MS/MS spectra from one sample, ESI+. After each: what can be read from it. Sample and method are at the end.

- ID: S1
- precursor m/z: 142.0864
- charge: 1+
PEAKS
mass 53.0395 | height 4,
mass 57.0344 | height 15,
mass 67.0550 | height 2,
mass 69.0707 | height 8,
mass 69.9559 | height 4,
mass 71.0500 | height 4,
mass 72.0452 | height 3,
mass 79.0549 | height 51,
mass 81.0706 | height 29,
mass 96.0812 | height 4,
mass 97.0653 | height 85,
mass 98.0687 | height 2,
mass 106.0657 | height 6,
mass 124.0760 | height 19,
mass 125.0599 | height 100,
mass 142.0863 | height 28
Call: The ion is C7H12NO2+. (p = 0.99). Energy setting: 27.5.
Peak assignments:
- 57.0344 = C3H5O+ (loss of C4H7NO)
- 69.0707 = C5H9+ (loss of C2H3NO2)
- 79.0549 = C6H7+ (loss of CH5NO2)
- 81.0706 = C6H9+ (loss of CH3NO2)
- 97.0653 = C6H9O+ (loss of CH3NO)
- 106.0657 = C7H8N+ (loss of 2 H2O)
- 124.0760 = C7H10NO+ (loss of H2O)
- 125.0599 = C7H9O2+ (loss of NH3)
- 142.0863 = C7H12NO2+ (precursor)

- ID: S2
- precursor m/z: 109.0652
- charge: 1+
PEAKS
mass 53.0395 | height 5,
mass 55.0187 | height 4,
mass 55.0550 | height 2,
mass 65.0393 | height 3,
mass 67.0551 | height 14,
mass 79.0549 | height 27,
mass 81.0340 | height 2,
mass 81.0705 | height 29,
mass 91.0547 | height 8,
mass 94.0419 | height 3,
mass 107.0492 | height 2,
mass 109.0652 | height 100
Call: C7H9O+; most likely C7H8O as [M+H]+. No structure assigned. (p = 0.97). Energy setting: 27.5.
Peak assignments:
- 53.0395 = C4H5+ (loss of C3H4O)
- 55.0187 = C3H3O+ (loss of C4H6)
- 55.0550 = C4H7+ (loss of C3H2O)
- 65.0393 = C5H5+ (loss of C2H4O)
- 67.0551 = C5H7+ (loss of C2H2O)
- 79.0549 = C6H7+ (loss of CH2O)
- 81.0340 = C5H5O+ (loss of C2H4)
- 81.0705 = C6H9+ (loss of CO)
- 91.0547 = C7H7+ (loss of H2O)
- 109.0652 = C7H9O+ (precursor)

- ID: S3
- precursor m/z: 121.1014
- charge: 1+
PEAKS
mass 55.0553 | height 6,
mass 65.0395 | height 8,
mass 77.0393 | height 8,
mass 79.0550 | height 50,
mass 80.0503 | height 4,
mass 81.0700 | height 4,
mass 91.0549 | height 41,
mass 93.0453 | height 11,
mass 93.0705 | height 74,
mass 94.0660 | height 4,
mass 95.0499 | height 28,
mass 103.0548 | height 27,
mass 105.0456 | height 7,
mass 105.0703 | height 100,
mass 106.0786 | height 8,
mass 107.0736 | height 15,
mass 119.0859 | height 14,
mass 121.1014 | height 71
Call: The ion is C9H13+. Likely class: Benzene and substituted derivatives. (p = 1.00). Energy setting: 27.5.
Peak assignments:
- 65.0395 = C5H5+ (loss of C4H8)
- 77.0393 = C6H5+ (loss of C3H8)
- 79.0550 = C6H7+ (loss of C3H6)
- 81.0700 = C6H9+ (loss of C3H4)
- 91.0549 = C7H7+ (loss of C2H6)
- 93.0705 = C7H9+ (loss of C2H4)
- 105.0703 = C8H9+ (loss of CH4)
- 121.1014 = C9H13+ (precursor)

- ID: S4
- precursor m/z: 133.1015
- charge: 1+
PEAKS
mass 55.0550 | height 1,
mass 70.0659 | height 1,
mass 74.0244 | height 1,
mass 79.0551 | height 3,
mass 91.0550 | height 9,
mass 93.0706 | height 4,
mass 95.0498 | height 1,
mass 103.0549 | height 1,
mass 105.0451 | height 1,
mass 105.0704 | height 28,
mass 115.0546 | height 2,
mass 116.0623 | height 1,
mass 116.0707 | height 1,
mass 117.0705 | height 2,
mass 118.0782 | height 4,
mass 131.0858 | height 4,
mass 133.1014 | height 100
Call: The ion is C10H13+. Likely class: Benzene and substituted derivatives. (p = 1.00). Energy setting: 27.5.
Peak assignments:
- 55.0550 = C4H7+ (loss of C6H6)
- 79.0551 = C6H7+ (loss of C4H6)
- 91.0550 = C7H7+ (loss of C3H6)
- 93.0706 = C7H9+ (loss of C3H4)
- 103.0549 = C8H7+ (loss of C2H6)
- 105.0704 = C8H9+ (loss of C2H4)
- 117.0705 = C9H9+ (loss of CH4)
- 118.0782 = C9H10+•
- 133.1014 = C10H13+ (precursor)

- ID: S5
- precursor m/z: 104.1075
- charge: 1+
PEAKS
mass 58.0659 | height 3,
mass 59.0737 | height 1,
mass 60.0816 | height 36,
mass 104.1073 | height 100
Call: Choline, C[N+](C)(C)CCO; C5H14NO, [M]+. No standard was run. Likely class: Organonitrogen compounds. (p = 0.93). Energy setting: 27.5.
Chance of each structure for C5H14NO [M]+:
- Choline, C[N+](C)(C)CCO: 0.93
- other: 0.07
Peak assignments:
- 58.0659 = C3H8N+ dimethyliminium
- 60.0816 = C3H10N+ protonated trimethylamine
- 104.1073 = C5H14NO+ (precursor)

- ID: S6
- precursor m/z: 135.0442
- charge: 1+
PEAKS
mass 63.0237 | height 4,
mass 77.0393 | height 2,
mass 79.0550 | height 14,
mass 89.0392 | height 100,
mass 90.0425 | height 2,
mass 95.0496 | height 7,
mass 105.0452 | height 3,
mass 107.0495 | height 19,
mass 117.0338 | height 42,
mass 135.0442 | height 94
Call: The ion is C8H7O2+. (p = 1.00). Energy setting: 27.5.
Peak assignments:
- 79.0550 = C6H7+ (loss of C2O2)
- 89.0392 = C7H5+ (loss of CH2O2)
- 107.0495 = C7H7O+ (loss of CO)
- 117.0338 = C8H5O+ (loss of H2O)
- 135.0442 = C8H7O2+ (precursor)

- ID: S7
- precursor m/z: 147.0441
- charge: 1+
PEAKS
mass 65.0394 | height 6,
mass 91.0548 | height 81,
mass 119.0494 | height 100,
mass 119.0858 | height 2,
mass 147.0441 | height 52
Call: The ion is C9H7O2+. (p = 1.00). Energy setting: 27.5.
Peak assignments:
- 65.0394 = C5H5+ (loss of C4H2O2)
- 91.0548 = C7H7+ (loss of C2O2)
- 119.0494 = C8H7O+ (loss of CO)
- 147.0441 = C9H7O2+ (precursor)

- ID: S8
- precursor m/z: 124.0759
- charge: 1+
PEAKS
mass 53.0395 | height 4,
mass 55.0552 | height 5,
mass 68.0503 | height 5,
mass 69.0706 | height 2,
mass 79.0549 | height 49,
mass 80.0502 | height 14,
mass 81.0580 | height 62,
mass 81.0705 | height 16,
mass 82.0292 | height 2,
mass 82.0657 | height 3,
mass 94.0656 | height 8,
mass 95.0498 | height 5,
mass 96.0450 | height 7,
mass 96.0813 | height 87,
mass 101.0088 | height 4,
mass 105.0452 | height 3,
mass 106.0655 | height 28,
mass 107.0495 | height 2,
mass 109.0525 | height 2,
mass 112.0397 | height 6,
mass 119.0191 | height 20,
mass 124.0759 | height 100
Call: The ion is C7H10NO+. (p = 0.99). Energy setting: 27.5.
Peak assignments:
- 53.0395 = C4H5+ (loss of C3H5NO)
- 55.0552 = C4H7+ (loss of C3H3NO)
- 68.0503 = C4H6N+ (loss of C3H4O)
- 79.0549 = C6H7+ (loss of CH3NO)
- 80.0502 = C5H6N+ (loss of C2H4O)
- 81.0705 = C6H9+ (loss of HNCO)
- 94.0656 = C6H8N+ (loss of CH2O)
- 95.0498 = C6H7O+ (loss of CH3N)
- 96.0450 = C5H6NO+ (loss of C2H4)
- 96.0813 = C6H10N+ (loss of CO)
- 106.0655 = C7H8N+ (loss of H2O)
- 124.0759 = C7H10NO+ (precursor)

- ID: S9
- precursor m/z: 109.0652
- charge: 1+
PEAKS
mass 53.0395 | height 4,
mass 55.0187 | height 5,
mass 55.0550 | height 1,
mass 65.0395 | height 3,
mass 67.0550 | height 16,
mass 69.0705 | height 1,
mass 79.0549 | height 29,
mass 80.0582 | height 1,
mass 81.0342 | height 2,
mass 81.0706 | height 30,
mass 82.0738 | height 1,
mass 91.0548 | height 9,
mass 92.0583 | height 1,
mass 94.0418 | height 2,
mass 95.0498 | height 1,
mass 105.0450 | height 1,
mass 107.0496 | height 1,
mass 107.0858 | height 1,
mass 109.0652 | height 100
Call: C7H9O+; most likely C7H8O as [M+H]+. No structure assigned. (p = 0.97). Energy setting: 27.5.
Peak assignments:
- 53.0395 = C4H5+ (loss of C3H4O)
- 55.0187 = C3H3O+ (loss of C4H6)
- 55.0550 = C4H7+ (loss of C3H2O)
- 65.0395 = C5H5+ (loss of C2H4O)
- 67.0550 = C5H7+ (loss of C2H2O)
- 79.0549 = C6H7+ (loss of CH2O)
- 81.0342 = C5H5O+ (loss of C2H4)
- 81.0706 = C6H9+ (loss of CO)
- 91.0548 = C7H7+ (loss of H2O)
- 109.0652 = C7H9O+ (precursor)

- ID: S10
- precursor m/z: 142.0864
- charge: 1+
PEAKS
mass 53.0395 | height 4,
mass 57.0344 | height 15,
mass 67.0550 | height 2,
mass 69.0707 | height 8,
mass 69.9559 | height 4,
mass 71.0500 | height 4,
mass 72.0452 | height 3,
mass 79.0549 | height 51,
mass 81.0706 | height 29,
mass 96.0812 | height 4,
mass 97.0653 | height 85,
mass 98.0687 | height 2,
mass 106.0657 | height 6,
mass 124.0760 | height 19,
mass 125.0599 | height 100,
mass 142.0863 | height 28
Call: The ion is C7H12NO2+. (p = 0.99). Energy setting: 27.5.
Peak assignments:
- 57.0344 = C3H5O+ (loss of C4H7NO)
- 69.0707 = C5H9+ (loss of C2H3NO2)
- 79.0549 = C6H7+ (loss of CH5NO2)
- 81.0706 = C6H9+ (loss of CH3NO2)
- 97.0653 = C6H9O+ (loss of CH3NO)
- 106.0657 = C7H8N+ (loss of 2 H2O)
- 124.0760 = C7H10NO+ (loss of H2O)
- 125.0599 = C7H9O2+ (loss of NH3)
- 142.0863 = C7H12NO2+ (precursor)

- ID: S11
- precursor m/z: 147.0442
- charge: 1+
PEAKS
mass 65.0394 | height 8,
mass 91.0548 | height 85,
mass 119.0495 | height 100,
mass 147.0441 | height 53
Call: The ion is C9H7O2+. (p = 1.00). Energy setting: 27.5.
Peak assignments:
- 65.0394 = C5H5+ (loss of C4H2O2)
- 91.0548 = C7H7+ (loss of C2O2)
- 119.0495 = C8H7O+ (loss of CO)
- 147.0441 = C9H7O2+ (precursor)

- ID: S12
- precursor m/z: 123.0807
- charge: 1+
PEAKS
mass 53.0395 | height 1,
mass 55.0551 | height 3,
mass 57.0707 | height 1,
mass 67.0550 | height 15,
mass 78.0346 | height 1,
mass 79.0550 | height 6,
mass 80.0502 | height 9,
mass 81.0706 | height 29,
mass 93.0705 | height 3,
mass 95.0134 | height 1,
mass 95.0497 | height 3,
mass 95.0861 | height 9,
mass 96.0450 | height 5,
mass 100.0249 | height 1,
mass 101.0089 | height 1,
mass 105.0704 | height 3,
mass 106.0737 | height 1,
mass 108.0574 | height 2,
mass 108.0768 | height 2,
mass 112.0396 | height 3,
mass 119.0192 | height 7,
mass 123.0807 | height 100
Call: C8H11O+; most likely C8H10O as [M+H]+. No structure assigned. Likely class: Phenols. (p = 0.93). Energy setting: 27.5.
Chance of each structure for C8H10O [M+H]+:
- 3,4-Xylenol, Cc1ccc(O)cc1C: 0.06
- 2-Methylbenzyl alcohol, Cc1ccccc1CO: 0.04
- 2,4-dimethylphenol, Cc1ccc(O)c(C)c1: 0.04
- 4-Ethylphenol, CCc1ccc(O)cc1: 0.04
- 2,6-Xylenol, Cc1cccc(C)c1O: 0.04
- other: 0.78
Peak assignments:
- 55.0551 = C4H7+ (loss of C4H4O)
- 67.0550 = C5H7+ (loss of C3H4O)
- 79.0550 = C6H7+ (loss of C2H4O)
- 81.0706 = C6H9+ (loss of C2H2O)
- 93.0705 = C7H9+ (loss of CH2O)
- 95.0497 = C6H7O+ (loss of C2H4)
- 95.0861 = C7H11+ (loss of CO)
- 105.0704 = C8H9+ (loss of H2O)
- 123.0807 = C8H11O+ (precursor)

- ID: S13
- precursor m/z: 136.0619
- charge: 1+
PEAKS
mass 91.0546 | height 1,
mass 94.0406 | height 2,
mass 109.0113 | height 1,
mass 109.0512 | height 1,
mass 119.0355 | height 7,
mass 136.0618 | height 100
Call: The ion is C5H6N5+. Likely class: Imidazopyrimidines. (p = 1.00). Energy setting: 27.5.
Peak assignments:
- 94.0406 = C4H4N3+ (loss of CH2N2)
- 109.0512 = C4H5N4+ (loss of HCN)
- 119.0355 = C5H3N4+ (loss of NH3)
- 136.0618 = C5H6N5+ (precursor)

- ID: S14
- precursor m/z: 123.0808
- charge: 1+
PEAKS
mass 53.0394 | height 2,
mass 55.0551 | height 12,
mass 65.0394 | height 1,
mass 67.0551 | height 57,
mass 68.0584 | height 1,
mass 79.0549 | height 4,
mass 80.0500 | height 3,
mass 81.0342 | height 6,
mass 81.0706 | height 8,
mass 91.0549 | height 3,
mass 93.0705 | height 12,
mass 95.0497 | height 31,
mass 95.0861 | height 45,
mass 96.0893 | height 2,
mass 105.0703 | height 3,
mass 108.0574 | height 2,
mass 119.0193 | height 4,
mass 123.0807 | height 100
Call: The ion is C8H11O+. (p = 1.00). Energy setting: 27.5.
Peak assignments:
- 55.0551 = C4H7+ (loss of C4H4O)
- 67.0551 = C5H7+ (loss of C3H4O)
- 79.0549 = C6H7+ (loss of C2H4O)
- 81.0342 = C5H5O+ (loss of C3H6)
- 81.0706 = C6H9+ (loss of C2H2O)
- 91.0549 = C7H7+ (loss of CH4O)
- 93.0705 = C7H9+ (loss of CH2O)
- 95.0497 = C6H7O+ (loss of C2H4)
- 95.0861 = C7H11+ (loss of CO)
- 105.0703 = C8H9+ (loss of H2O)
- 123.0807 = C8H11O+ (precursor)

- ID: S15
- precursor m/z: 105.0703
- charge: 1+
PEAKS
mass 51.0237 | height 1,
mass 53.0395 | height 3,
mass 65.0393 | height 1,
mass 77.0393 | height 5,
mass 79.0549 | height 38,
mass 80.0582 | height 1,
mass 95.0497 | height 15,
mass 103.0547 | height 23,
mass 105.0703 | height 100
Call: The ion is C8H9+. (p = 1.00). Energy setting: 27.5.
Peak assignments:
- 53.0395 = C4H5+ (loss of C4H4)
- 77.0393 = C6H5+ (loss of C2H4)
- 79.0549 = C6H7+ (loss of C2H2)
- 105.0703 = C8H9+ (precursor)

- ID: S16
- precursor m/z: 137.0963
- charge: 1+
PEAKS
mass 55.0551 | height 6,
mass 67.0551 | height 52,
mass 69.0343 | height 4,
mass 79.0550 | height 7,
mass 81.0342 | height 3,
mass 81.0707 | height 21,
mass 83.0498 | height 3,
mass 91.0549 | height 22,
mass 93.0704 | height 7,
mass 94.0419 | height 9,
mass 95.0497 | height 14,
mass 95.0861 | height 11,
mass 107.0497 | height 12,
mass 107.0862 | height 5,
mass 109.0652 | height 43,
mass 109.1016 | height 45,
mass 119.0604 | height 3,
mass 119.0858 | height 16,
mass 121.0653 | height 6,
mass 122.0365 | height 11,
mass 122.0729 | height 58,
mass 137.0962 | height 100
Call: C9H13O+; most likely C9H12O as [M+H]+. No structure assigned. (p = 0.95). Energy setting: 27.5.
Chance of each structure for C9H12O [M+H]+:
- Mesitol, Cc1cc(C)c(O)c(C)c1: 0.40
- 2,4,4-trimethylcyclohexa-2,5-dien-1-one, CC1=CC(C)(C)C=CC1=O: 0.20
- 2,3,6-Trimethylphenol, Cc1ccc(C)c(O)c1C: 0.06
- 3,4,5-trimethylphenol, Cc1cc(O)cc(C)c1C: 0.05
- 2,3,5-trimethylphenol, Cc1cc(C)c(C)c(O)c1: 0.04
- other: 0.25
Peak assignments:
- 55.0551 = C4H7+ (loss of C5H6O)
- 67.0551 = C5H7+ (loss of C4H6O)
- 69.0343 = C4H5O+ (loss of C5H8)
- 79.0550 = C6H7+ (loss of C3H6O)
- 81.0342 = C5H5O+ (loss of C4H8)
- 81.0707 = C6H9+ (loss of C3H4O)
- 83.0498 = C5H7O+ (loss of C4H6)
- 91.0549 = C7H7+ (loss of C2H6O)
- 93.0704 = C7H9+ (loss of C2H4O)
- 94.0419 = C6H6O+•
- 95.0497 = C6H7O+ (loss of C3H6)
- 95.0861 = C7H11+ (loss of C2H2O)
- 107.0497 = C7H7O+ (loss of C2H6)
- 107.0862 = C8H11+ (loss of CH2O)
- 109.0652 = C7H9O+ (loss of C2H4)
- 109.1016 = C8H13+ (loss of CO)
- 119.0858 = C9H11+ (loss of H2O)
- 121.0653 = C8H9O+ (loss of CH4)
- 122.0729 = C8H10O+•
- 137.0962 = C9H13O+ (precursor)

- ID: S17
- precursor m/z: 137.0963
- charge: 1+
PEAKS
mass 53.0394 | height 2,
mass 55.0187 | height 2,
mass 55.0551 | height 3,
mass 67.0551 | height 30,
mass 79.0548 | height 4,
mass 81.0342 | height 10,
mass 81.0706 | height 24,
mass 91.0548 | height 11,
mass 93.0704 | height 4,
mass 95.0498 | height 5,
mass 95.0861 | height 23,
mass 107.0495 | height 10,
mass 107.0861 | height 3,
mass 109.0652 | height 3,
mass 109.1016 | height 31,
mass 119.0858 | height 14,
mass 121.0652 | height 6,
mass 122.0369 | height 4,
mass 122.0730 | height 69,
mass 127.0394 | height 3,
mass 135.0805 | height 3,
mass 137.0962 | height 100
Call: C9H13O+; most likely C9H12O as [M+H]+. No structure assigned. (p = 0.96). Energy setting: 27.5.
Chance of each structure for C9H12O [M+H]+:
- Mesitol, Cc1cc(C)c(O)c(C)c1: 0.40
- 2,4,4-trimethylcyclohexa-2,5-dien-1-one, CC1=CC(C)(C)C=CC1=O: 0.20
- 2,3,6-Trimethylphenol, Cc1ccc(C)c(O)c1C: 0.06
- 3,4,5-trimethylphenol, Cc1cc(O)cc(C)c1C: 0.05
- 2,3,5-trimethylphenol, Cc1cc(C)c(C)c(O)c1: 0.04
- other: 0.25
Peak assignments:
- 55.0551 = C4H7+ (loss of C5H6O)
- 67.0551 = C5H7+ (loss of C4H6O)
- 79.0548 = C6H7+ (loss of C3H6O)
- 81.0342 = C5H5O+ (loss of C4H8)
- 81.0706 = C6H9+ (loss of C3H4O)
- 91.0548 = C7H7+ (loss of C2H6O)
- 93.0704 = C7H9+ (loss of C2H4O)
- 95.0498 = C6H7O+ (loss of C3H6)
- 95.0861 = C7H11+ (loss of C2H2O)
- 107.0495 = C7H7O+ (loss of C2H6)
- 107.0861 = C8H11+ (loss of CH2O)
- 109.0652 = C7H9O+ (loss of C2H4)
- 109.1016 = C8H13+ (loss of CO)
- 119.0858 = C9H11+ (loss of H2O)
- 121.0652 = C8H9O+ (loss of CH4)
- 122.0730 = C8H10O+•
- 137.0962 = C9H13O+ (precursor)

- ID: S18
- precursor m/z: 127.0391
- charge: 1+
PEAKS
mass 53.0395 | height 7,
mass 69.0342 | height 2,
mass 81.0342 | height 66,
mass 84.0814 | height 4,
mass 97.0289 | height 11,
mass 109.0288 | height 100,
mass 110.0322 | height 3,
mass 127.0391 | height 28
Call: The ion is C6H7O3+. Likely class: Phenols. (p = 1.00). Energy setting: 27.5.
Peak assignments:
- 53.0395 = C4H5+ (loss of C2H2O3)
- 81.0342 = C5H5O+ (loss of CH2O2)
- 97.0289 = C5H5O2+ (loss of CH2O)
- 109.0288 = C6H5O2+ (loss of H2O)
- 127.0391 = C6H7O3+ (precursor)

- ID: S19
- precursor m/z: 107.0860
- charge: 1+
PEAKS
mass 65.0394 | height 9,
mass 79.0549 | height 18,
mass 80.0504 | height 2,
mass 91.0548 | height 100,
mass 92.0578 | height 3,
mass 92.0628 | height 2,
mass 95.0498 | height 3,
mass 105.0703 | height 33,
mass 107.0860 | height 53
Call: The ion is C8H11+. (p = 1.00). Energy setting: 27.5.
Chance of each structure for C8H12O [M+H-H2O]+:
- 2,5-dimethylcyclohexa-2,4-dien-1-ol, CC1=CC=C(C)C(O)C1: 0.07
- 1,5-dimethylcyclohexa-2,4-dien-1-ol, CC1=CC=CC(C)(O)C1: 0.06
- 1,4-dimethylcyclohexa-2,4-dien-1-ol, CC1=CCC(C)(O)C=C1: 0.05
- other: 0.82
Peak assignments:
- 65.0394 = C5H5+ (loss of C3H6)
- 79.0549 = C6H7+ (loss of C2H4)
- 91.0548 = C7H7+ (loss of CH4)
- 107.0860 = C8H11+ (precursor)

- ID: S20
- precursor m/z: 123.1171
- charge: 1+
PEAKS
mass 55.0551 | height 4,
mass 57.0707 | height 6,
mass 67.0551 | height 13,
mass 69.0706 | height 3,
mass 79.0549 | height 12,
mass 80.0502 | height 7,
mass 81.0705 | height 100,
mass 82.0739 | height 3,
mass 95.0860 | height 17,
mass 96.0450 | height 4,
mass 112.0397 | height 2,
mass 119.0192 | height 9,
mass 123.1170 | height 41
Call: The ion is C9H15+. (p = 1.00). Energy setting: 27.5.
Peak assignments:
- 57.0707 = C4H9+ (loss of C5H6)
- 67.0551 = C5H7+ (loss of C4H8)
- 79.0549 = C6H7+ (loss of C3H8)
- 81.0705 = C6H9+ (loss of C3H6)
- 95.0860 = C7H11+ (loss of C2H4)
- 123.1170 = C9H15+ (precursor)

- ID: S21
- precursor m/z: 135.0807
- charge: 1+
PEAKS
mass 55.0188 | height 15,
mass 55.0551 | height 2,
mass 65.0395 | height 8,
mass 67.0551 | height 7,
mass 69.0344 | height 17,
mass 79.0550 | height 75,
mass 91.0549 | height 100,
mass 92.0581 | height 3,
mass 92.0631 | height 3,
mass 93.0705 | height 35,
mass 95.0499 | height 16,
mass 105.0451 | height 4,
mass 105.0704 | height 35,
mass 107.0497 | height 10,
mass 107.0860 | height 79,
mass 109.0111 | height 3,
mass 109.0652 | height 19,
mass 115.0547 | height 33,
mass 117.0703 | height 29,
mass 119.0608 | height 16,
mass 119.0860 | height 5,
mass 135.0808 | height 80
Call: The ion is C9H11O+. (p = 1.00). Energy setting: 27.5.
Peak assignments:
- 55.0188 = C3H3O+ (loss of C6H8)
- 65.0395 = C5H5+ (loss of C4H6O)
- 67.0551 = C5H7+ (loss of C4H4O)
- 69.0344 = C4H5O+ (loss of C5H6)
- 79.0550 = C6H7+ (loss of C3H4O)
- 91.0549 = C7H7+ (loss of C2H4O)
- 93.0705 = C7H9+ (loss of C2H2O)
- 95.0499 = C6H7O+ (loss of C3H4)
- 105.0704 = C8H9+ (loss of CH2O)
- 107.0497 = C7H7O+ (loss of C2H4)
- 107.0860 = C8H11+ (loss of CO)
- 109.0652 = C7H9O+ (loss of C2H2)
- 117.0703 = C9H9+ (loss of H2O)
- 135.0808 = C9H11O+ (precursor)

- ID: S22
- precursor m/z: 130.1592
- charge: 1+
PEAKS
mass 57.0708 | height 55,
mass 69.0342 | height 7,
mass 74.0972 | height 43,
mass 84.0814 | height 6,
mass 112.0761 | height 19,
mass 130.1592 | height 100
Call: The ion is C8H20N+. Likely class: Organonitrogen compounds. (p = 0.99). Energy setting: 27.5.
Peak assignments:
- 57.0708 = C4H9+ (loss of C4H11N)
- 74.0972 = C4H12N+ (loss of C4H8)
- 130.1592 = C8H20N+ (precursor)

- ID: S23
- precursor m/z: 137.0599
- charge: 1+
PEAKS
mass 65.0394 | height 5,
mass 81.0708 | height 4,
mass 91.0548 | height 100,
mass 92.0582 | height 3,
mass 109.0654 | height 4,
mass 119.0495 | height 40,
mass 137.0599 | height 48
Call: C8H9O2+; most likely C8H8O2 as [M+H]+. No structure assigned. (p = 0.82). Energy setting: 27.5.
Chance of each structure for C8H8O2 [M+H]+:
- 3,4-Dihydroxystyrene, C=Cc1ccc(O)c(O)c1: 0.16
- 2-hydroxy-3-methylcyclohepta-2,4,6-trien-1-one, Cc1ccccc(=O)c1O: 0.04
- 2'-Hydroxyacetophenone, CC(=O)c1ccccc1O: 0.03
- Phenylacetic acid, O=C(O)Cc1ccccc1: 0.03
- other: 0.74
Peak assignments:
- 65.0394 = C5H5+ (loss of C3H4O2)
- 91.0548 = C7H7+ (loss of CH2O2)
- 109.0654 = C7H9O+ (loss of CO)
- 119.0495 = C8H7O+ (loss of H2O)
- 137.0599 = C8H9O2+ (precursor)

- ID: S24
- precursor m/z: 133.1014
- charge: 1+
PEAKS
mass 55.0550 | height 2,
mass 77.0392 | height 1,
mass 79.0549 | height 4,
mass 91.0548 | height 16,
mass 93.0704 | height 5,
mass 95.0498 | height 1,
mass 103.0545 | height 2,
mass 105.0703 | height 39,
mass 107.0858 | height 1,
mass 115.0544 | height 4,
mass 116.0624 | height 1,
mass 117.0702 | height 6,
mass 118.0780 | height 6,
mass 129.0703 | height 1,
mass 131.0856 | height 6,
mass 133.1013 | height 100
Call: The ion is C10H13+. (p = 1.00). Energy setting: 27.5.
Peak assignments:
- 55.0550 = C4H7+ (loss of C6H6)
- 79.0549 = C6H7+ (loss of C4H6)
- 91.0548 = C7H7+ (loss of C3H6)
- 93.0704 = C7H9+ (loss of C3H4)
- 103.0545 = C8H7+ (loss of C2H6)
- 105.0703 = C8H9+ (loss of C2H4)
- 117.0702 = C9H9+ (loss of CH4)
- 118.0780 = C9H10+•
- 133.1013 = C10H13+ (precursor)

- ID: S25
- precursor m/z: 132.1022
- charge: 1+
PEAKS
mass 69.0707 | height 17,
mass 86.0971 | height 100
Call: C6H14NO2+; most likely C6H13NO2 as [M+H]+. No structure assigned. Likely class: Carboxylic acids and derivatives. (p = 0.92). Energy setting: 27.5.
Chance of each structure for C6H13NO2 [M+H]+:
- Isoleucine, CCC(C)C(N)C(=O)O: 0.30
- Leucine, CC(C)CC(N)C(=O)O: 0.08
- Norleucine, CCCCC(N)C(=O)O: 0.04
- other: 0.58
Peak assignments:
- 69.0707 = C5H9+ (loss of CH5NO2)
- 86.0971 = C5H12N+ (loss of CH2O2)

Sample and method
Study organism: Bergenia purpurascens
Instrument: Q Exactive
Dataset: Reference metabolome of Bergenia purpurascens, several tissues, redundant spectra removed
